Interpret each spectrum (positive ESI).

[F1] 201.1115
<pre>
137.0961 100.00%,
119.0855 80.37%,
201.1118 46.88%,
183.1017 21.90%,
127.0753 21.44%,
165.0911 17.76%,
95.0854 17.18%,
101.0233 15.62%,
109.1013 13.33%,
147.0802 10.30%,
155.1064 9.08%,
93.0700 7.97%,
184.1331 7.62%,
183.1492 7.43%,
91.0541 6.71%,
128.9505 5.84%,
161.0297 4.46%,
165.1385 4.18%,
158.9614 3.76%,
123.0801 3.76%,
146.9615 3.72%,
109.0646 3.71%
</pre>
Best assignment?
The ion is C10H17O4+. Confidence 1.00. RT = 3.2 min.
Peak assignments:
- m/z 201.1118 C10H17O4+ (precursor)
- m/z 183.1017 C10H15O3+ loss of H2O
- m/z 165.0911 C10H13O2+ loss of 2 H2O
- m/z 155.1064 C9H15O2+ loss of CH2O2
- m/z 147.0802 C10H11O+ loss of 3 H2O
- m/z 137.0961 C9H13O+ loss of CH2O2 + H2O
- m/z 127.0753 C7H11O2+ loss of C3H6O2
- m/z 119.0855 C9H11+ loss of CH6O4
- m/z 109.1013 C8H13+ loss of C2H4O4
- m/z 101.0233 C4H5O3+
- m/z 95.0854 C7H11+
- m/z 93.0700 C7H9+
- m/z 91.0541 C7H7+

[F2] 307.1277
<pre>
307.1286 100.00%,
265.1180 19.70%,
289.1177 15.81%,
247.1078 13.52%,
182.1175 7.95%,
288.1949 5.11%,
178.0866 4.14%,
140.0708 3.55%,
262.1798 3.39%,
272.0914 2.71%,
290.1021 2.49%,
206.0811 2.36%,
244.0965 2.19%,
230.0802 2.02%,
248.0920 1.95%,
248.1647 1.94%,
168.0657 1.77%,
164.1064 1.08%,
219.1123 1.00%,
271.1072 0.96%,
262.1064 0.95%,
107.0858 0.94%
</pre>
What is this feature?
Likely formula C15H18N2O5 ([M+H]+, ion C15H19N2O5+). Confidence 0.86. RT = 3.2 min.
Peak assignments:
- m/z 307.1286 C15H19N2O5+ (precursor)
- m/z 290.1021 C15H16NO5+ loss of NH3
- m/z 289.1177 C15H17N2O4+ loss of H2O
- m/z 272.0914 C15H14NO4+ loss of H2O + NH3
- m/z 271.1072 C15H15N2O3+ loss of 2 H2O
- m/z 265.1180 C13H17N2O4+ loss of C2H2O
- m/z 262.1064 C14H16NO4+ loss of CH3NO
- m/z 248.0920 C13H14NO4+ loss of C2H5NO
- m/z 247.1078 C13H15N2O3+ loss of C2H4O2
- m/z 244.0965 C14H14NO3+ loss of CH5NO2
- m/z 230.0802 C13H12NO3+ loss of C2H7NO2
- m/z 219.1123 C12H15N2O2+ loss of C3H4O3
- m/z 206.0811 C11H12NO3+
- m/z 182.1175 C10H16NO2+
- m/z 178.0866 C10H12NO2+
- m/z 168.0657 C8H10NO3+
- m/z 164.1064 C10H14NO+
- m/z 140.0708 C7H10NO2+
- m/z 107.0858 C8H11+

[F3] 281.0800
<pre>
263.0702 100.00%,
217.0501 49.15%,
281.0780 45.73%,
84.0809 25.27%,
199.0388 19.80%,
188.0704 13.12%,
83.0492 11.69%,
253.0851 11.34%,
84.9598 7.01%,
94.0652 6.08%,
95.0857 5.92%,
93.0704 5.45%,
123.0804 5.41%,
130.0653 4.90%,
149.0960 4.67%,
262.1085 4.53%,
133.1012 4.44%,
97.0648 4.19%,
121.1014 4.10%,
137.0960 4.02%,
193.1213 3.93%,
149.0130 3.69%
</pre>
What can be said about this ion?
Level 4: C17H13O4+. RT = 3.2 min.
Peak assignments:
- m/z 281.0780 C17H13O4+ (precursor)
- m/z 263.0702 C17H11O3+ loss of H2O
- m/z 253.0851 C16H13O3+ loss of CO
- m/z 217.0501 C12H9O4+ loss of C5H4
- m/z 199.0388 C12H7O3+ loss of C5H6O
- m/z 83.0492 C5H7O+

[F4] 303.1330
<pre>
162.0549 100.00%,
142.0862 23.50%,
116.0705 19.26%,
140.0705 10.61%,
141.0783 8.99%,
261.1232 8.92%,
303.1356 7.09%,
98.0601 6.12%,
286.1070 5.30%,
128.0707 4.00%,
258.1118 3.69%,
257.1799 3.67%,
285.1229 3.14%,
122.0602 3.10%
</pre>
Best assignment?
Likely formula C16H18N2O4 ([M+H]+, ion C16H19N2O4+). Confidence 0.83. RT = 3.2 min.
Peak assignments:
- m/z 303.1356 C16H19N2O4+ (precursor)
- m/z 286.1070 C16H16NO4+ loss of NH3
- m/z 261.1232 C14H17N2O3+ loss of C2H2O
- m/z 162.0549 C9H8NO2+
- m/z 142.0862 C7H12NO2+
- m/z 140.0705 C7H10NO2+
- m/z 128.0707 C6H10NO2+
- m/z 116.0705 C5H10NO2+
- m/z 98.0601 C5H8NO+

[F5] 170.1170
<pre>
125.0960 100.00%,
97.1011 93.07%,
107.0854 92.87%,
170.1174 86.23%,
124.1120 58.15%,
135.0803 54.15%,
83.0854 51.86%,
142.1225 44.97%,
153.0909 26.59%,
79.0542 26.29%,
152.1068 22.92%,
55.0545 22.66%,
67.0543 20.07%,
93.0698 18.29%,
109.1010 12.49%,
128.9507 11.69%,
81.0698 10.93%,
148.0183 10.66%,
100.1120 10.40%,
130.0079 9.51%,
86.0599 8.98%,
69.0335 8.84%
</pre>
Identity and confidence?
The ion is C9H16NO2+. Confidence 1.00. RT = 3.3 min.
Peak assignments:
- m/z 170.1174 C9H16NO2+ (precursor)
- m/z 153.0909 C9H13O2+ loss of NH3
- m/z 152.1068 C9H14NO+ loss of H2O
- m/z 142.1225 C8H16NO+ loss of CO
- m/z 135.0803 C9H11O+ loss of H2O + NH3
- m/z 125.0960 C8H13O+ loss of CH3NO
- m/z 124.1120 C8H14N+ loss of CH2O2
- m/z 109.1010 C8H13+ loss of CH3NO2
- m/z 107.0854 C8H11+ loss of CH5NO2
- m/z 100.1120 C6H14N+ loss of C3H2O2
- m/z 97.1011 C7H13+ loss of C2H3NO2
- m/z 93.0698 C7H9+ loss of C2H7NO2
- m/z 86.0599 C4H8NO+ loss of C5H8O
- m/z 83.0854 C6H11+ loss of C3H5NO2
- m/z 81.0698 C6H9+ loss of C3H7NO2
- m/z 79.0542 C6H7+ loss of C3H9NO2
- m/z 69.0335 C4H5O+
- m/z 67.0543 C5H7+
- m/z 55.0545 C4H7+

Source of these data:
Sample origin: Equus quagga boehmi
Instrument: Q Exactive
This injection: material: feces; extract: 50% methanol; method: LC-MS/MS, Q Exactive, DDA
Dataset: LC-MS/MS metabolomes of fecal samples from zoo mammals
